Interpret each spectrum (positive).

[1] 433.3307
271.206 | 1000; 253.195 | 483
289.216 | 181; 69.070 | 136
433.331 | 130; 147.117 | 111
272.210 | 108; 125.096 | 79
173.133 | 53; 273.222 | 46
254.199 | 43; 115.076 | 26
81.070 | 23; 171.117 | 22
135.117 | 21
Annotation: Assigned ions: 289.216 C19H29O2+, 271.206 C19H27O+, 147.117 C11H15+, 69.070 C5H9+. The ion is C27H45O4+. It comes off at 6.8 min.

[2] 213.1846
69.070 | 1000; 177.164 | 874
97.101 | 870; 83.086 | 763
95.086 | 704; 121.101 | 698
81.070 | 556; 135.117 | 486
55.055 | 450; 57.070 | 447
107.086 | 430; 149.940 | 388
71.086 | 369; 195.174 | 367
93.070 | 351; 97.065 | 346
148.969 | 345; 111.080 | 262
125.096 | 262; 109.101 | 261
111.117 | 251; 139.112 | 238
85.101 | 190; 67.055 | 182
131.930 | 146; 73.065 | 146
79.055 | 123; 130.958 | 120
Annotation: The ion is C13H25O2+. It comes off at 7.0 min.
Structure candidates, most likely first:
  13-Hydroxytridecanoic acid, O=C(O)CCCCCCCCCCCCO as [M+H-H2O]+: 0.04
  delta-Tridecalactone, CCCCCCCCC1CCCC(=O)O1 as [M+H]+: 0.04
  8-hydroxytridecanoic acid, CCCCCC(O)CCCCCCC(=O)O as [M+H-H2O]+: 0.03
  not listed: 0.89

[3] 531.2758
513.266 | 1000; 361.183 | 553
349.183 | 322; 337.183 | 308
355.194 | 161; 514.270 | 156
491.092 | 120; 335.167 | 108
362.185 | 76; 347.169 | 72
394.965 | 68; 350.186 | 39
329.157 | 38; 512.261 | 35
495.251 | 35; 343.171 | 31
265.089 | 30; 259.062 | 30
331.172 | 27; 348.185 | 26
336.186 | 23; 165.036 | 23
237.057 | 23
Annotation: No confident match or formula. It comes off at 7.0 min.

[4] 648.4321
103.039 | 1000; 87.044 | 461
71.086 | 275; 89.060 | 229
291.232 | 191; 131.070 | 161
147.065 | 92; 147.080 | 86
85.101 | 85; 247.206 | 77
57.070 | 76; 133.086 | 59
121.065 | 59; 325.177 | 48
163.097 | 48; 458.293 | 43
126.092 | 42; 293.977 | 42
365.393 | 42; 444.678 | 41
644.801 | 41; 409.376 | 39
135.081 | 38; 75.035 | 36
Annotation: Likely formula C33H58O11 ([M+NH4]+, ion C33H62NO11+). It comes off at 6.9 min.
Structure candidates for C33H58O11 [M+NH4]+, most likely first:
  CCCCCCCCCc1ccc(OCCOCCOCCOCCOCCOCCOCCOCCOCC(=O)O)cc1 (in silico): 0.11
  CCC(C)CCC(CC)c1ccc(OCCOCCOCCOCCOCCOCCOCCOCCOCC(=O)O)cc1: 0.05
  not listed: 0.84

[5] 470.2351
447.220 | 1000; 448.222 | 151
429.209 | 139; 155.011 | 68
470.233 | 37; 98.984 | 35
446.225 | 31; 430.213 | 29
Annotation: Unassigned. It comes off at 6.9 min.

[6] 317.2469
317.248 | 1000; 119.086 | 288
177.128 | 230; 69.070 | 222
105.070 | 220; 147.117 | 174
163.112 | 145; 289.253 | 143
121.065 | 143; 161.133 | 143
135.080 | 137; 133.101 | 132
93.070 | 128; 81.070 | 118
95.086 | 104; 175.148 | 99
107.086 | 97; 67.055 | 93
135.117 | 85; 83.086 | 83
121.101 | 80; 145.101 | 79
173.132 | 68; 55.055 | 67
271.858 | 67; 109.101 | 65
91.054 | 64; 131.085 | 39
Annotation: Fragments: 177.128 C12H17O+, 119.086 C9H11+, 105.070 C8H9+, 69.070 C5H9+. The ion is C21H33O2+. It comes off at 6.8 min.

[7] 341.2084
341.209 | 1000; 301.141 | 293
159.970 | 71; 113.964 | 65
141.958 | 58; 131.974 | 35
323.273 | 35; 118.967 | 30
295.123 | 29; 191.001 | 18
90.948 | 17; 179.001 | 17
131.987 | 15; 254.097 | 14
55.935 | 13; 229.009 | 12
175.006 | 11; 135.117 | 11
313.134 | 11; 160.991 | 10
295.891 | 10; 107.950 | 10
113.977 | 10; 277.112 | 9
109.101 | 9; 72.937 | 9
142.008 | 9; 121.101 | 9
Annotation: No annotation. It comes off at 6.8 min.

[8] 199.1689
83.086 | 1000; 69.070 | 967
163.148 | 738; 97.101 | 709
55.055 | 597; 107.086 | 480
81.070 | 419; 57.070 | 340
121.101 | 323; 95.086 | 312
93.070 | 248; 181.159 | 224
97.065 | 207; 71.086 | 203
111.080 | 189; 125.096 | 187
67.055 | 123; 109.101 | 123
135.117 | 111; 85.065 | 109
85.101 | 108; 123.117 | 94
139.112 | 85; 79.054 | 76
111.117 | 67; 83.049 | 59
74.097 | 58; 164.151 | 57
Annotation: Assigned ions: 163.148 C12H19+, 97.101 C7H13+, 83.086 C6H11+, 69.070 C5H9+. The ion is C12H23O2+. It comes off at 7.0 min.
Structure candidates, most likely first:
  5-Dodecanolide, CCCCCCCC1CCCC(=O)O1 as [M+H]+: 0.30
  3-hydroxylauric acid, CCCCCCCCCC(O)CC(=O)O as [M+H-H2O]+: 0.03
  not listed: 0.67

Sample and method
Source: Homo sapiens
Acquired on: Q Exactive
Study design: Study assesses how swabs used for collecting fecal samples affect LC-MS metabolomics. Swab types S1, S2 and S3 were extracted with water, ethanol or methanol at different concentrations, alongside swab-free blanks and fecal dilution series.
Run details: method: C18 RP-UHPLC Q Exactive positive; material: feces
Study: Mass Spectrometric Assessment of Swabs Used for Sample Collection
